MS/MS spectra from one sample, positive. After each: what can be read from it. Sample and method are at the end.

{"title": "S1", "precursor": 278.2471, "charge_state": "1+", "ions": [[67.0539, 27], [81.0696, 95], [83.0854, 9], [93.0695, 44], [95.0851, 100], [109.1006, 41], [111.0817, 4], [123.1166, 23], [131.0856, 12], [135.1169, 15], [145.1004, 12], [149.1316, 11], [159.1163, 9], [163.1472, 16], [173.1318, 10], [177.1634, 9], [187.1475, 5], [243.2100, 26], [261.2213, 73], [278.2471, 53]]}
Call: Ion formula C18H32NO+; adduct and structure open. Estimated probability 0.96. Retention time: 697 s.

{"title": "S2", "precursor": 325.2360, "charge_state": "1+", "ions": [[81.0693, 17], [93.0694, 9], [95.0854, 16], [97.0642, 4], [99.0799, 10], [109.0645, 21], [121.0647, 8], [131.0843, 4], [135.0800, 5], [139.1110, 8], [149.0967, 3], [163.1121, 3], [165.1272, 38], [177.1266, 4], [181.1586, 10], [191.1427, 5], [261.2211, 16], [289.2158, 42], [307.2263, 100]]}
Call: C19H33O4+; most likely C19H32O4 as [M+H]+. No structure assigned. Estimated probability 0.93. Retention time: 745 s.

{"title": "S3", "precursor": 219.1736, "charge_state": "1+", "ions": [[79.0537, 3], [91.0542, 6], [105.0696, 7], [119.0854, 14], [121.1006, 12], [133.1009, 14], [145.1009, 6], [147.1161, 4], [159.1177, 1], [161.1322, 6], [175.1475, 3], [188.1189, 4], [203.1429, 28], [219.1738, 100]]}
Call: Ion formula C15H23O+; adduct and structure open. Class: Benzene and substituted derivatives. Estimated probability 1.00. Retention time: 806 s.

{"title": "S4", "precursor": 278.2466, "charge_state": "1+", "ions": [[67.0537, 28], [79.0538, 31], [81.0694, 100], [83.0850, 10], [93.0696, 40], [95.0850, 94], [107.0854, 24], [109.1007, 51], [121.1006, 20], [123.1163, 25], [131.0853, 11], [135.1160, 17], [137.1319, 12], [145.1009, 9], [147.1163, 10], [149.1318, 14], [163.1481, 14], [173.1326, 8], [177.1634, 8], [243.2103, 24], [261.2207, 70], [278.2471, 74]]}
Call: Ion formula C18H32NO+; adduct and structure open. Estimated probability 0.96. Retention time: 833 s.

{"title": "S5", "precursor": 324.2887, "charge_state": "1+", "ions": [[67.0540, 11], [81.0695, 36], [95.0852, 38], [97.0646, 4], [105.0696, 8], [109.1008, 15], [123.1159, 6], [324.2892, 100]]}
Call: Ion formula C20H38NO2+; adduct and structure open. Estimated probability 1.00. Retention time: 844 s.

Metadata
Sample origin: Symbiodiniaceae
Acquired on: impact II
Preparation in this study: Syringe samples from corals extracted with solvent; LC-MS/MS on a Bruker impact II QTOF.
Material: cultured algae
Project: Broward County SCTLD Diseased, Recovered, Healthy Corals, Cultured Symbiodiniaceae
